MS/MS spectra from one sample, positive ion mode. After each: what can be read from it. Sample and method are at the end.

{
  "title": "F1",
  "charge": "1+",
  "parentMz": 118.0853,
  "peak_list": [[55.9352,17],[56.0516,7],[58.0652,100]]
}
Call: Composition C5H12NO2+; not identified further. Confidence 0.98. Retention 0.1 min.
Peak formulas, by exact mass: 58.0652: C3H8N+ loss of C2H4O2

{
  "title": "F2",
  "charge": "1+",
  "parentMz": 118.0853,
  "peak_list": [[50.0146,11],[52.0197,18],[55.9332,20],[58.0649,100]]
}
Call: Composition C5H12NO2+; not identified further. Confidence 0.95. Retention 0.4 min.
Peak formulas, by exact mass: 58.0649: C3H8N+ loss of C2H4O2

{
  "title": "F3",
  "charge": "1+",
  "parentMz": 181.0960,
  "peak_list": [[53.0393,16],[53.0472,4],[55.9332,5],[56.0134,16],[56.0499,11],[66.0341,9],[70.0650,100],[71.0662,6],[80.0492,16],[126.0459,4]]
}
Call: Composition C9H13N2O2+; not identified further. Confidence 1.00. Retention 0.6 min.
Peak formulas, by exact mass: 80.0492: C5H6N+ loss of C4H7NO2 | 70.0650: C4H8N+ loss of C5H5NO2 | 66.0341: C4H4N+ loss of C5H9NO2 | 56.0499: C3H6N+ loss of C6H7NO2 | 56.0134: C2H2NO+ loss of C7H11NO | 53.0393: C4H5+ loss of C5H8N2O2

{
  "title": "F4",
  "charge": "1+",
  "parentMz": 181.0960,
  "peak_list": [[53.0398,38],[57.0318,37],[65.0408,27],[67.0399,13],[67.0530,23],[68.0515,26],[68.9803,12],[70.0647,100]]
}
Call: Composition C9H13N2O2+; not identified further. Confidence 0.99. Retention 0.6 min.
Peak formulas, by exact mass: 70.0647: C4H8N+ loss of C5H5NO2 | 67.0530: C5H7+ loss of C4H6N2O2 | 57.0318: C3H5O+ loss of C6H8N2O | 53.0398: C4H5+ loss of C5H8N2O2

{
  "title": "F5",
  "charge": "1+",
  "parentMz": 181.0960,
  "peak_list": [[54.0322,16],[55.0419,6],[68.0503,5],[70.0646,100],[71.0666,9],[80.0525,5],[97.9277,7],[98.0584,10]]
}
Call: Composition C9H13N2O2+; not identified further. Confidence 1.00. Retention 0.6 min.
Peak formulas, by exact mass: 98.0584: C5H8NO+ loss of C4H5NO | 70.0646: C4H8N+ loss of C5H5NO2 | 68.0503: C4H6N+ loss of C5H7NO2 | 54.0322: C3H4N+ loss of C6H9NO2

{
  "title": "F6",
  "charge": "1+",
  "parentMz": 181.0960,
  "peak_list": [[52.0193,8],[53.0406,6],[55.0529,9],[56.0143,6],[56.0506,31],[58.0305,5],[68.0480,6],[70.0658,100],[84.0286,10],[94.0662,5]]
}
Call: Composition C9H13N2O2+; not identified further. Confidence 0.99. Retention 0.6 min.
Peak formulas, by exact mass: 94.0662: C6H8N+ loss of C3H5NO2 | 70.0658: C4H8N+ loss of C5H5NO2 | 68.0480: C4H6N+ loss of C5H7NO2 | 56.0506: C3H6N+ loss of C6H7NO2 | 56.0143: C2H2NO+ loss of C7H11NO | 55.0529: C4H7+ loss of C5H6N2O2 | 52.0193: C3H2N+ loss of C6H11NO2

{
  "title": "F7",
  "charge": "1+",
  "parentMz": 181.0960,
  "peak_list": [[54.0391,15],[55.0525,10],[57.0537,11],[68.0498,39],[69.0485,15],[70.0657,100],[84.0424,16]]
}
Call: Composition C9H13N2O2+; not identified further. Confidence 1.00. Retention 0.6 min.
Peak formulas, by exact mass: 70.0657: C4H8N+ loss of C5H5NO2 | 68.0498: C4H6N+ loss of C5H7NO2 | 55.0525: C4H7+ loss of C5H6N2O2

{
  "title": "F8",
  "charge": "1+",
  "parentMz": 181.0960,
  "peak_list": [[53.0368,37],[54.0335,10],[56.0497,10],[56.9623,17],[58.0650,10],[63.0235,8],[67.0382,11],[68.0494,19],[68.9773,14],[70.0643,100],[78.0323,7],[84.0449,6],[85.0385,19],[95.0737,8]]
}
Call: Composition C9H13N2O2+; not identified further. Confidence 0.98. Retention 0.7 min.
Peak formulas, by exact mass: 85.0385: C3H5N2O+ loss of C6H8O | 84.0449: C4H6NO+ loss of C5H7NO | 78.0323: C5H4N+ loss of C4H9NO2 | 70.0643: C4H8N+ loss of C5H5NO2 | 68.0494: C4H6N+ loss of C5H7NO2 | 63.0235: C5H3+ loss of C4H10N2O2 | 58.0650: C3H8N+ loss of C6H5NO2 | 56.0497: C3H6N+ loss of C6H7NO2 | 54.0335: C3H4N+ loss of C6H9NO2 | 53.0368: C4H5+ loss of C5H8N2O2

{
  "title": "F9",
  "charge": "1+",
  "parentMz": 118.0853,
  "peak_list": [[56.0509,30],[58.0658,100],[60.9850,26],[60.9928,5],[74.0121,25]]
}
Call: Composition C5H12NO2+; not identified further. Confidence 0.98. Retention 0.7 min.
Peak formulas, by exact mass: 58.0658: C3H8N+ loss of C2H4O2 | 56.0509: C3H6N+ loss of C2H6O2

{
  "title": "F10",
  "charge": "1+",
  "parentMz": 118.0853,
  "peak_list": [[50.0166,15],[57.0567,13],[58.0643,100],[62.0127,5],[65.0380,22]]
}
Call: Composition C5H12NO2+; not identified further. Confidence 0.98. Retention 0.7 min.
Peak formulas, by exact mass: 65.0380: C5H5+ loss of 2 H2O + NH3 | 58.0643: C3H8N+ loss of C2H4O2

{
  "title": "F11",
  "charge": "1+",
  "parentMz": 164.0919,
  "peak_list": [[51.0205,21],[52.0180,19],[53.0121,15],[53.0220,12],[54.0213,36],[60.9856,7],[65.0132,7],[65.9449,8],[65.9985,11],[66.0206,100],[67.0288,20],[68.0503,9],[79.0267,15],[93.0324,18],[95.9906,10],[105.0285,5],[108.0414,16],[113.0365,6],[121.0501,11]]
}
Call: Ion C7H10N5+, likely [M+H]+ of C7H9N5; structure open. Confidence 0.95. Retention 0.8 min.
Peak formulas, by exact mass: 121.0501: C5H5N4+ loss of C2H5N | 68.0503: C4H6N+ loss of C3H4N4 | 67.0288: C3H3N2+ loss of C4H7N3 | 65.0132: C3HN2+ loss of C4H9N3 | 53.0121: C2HN2+ loss of C5H9N3 | 52.0180: C3H2N+ loss of C4H8N4
Structure candidates for C7H9N5 [M+H]+, most likely first: 6-dimethylaminopurine, CN(C)c1ncnc2nc[nH]c12: 0.26 | N,N-dimethylpurin-4-amine, CN(C)C12N=CN=CC1=NC=N2: 0.06 | not listed: 0.68

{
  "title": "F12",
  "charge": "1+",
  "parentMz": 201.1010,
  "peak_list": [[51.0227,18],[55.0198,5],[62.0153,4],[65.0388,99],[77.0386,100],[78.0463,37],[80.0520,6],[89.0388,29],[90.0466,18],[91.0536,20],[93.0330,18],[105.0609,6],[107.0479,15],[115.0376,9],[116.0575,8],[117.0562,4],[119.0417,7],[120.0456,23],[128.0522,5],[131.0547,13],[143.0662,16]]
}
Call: Ion C12H13N2O+, likely [M+H]+ of C12H12N2O; structure open. Confidence 0.93. Retention 0.9 min.
Peak formulas, by exact mass: 120.0456: C7H6NO+ loss of C5H7N | 107.0479: C7H7O+ loss of C5H6N2 | 93.0330: C6H5O+ loss of C6H8N2 | 91.0536: C7H7+ loss of C5H6N2O | 89.0388: C7H5+ loss of C5H8N2O | 77.0386: C6H5+ loss of C6H8N2O | 65.0388: C5H5+ loss of C7H8N2O | 51.0227: C4H3+ loss of C8H10N2O

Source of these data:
Sample origin: Antarctic bacteria
Acquired on: Agilent QTOF
Preparation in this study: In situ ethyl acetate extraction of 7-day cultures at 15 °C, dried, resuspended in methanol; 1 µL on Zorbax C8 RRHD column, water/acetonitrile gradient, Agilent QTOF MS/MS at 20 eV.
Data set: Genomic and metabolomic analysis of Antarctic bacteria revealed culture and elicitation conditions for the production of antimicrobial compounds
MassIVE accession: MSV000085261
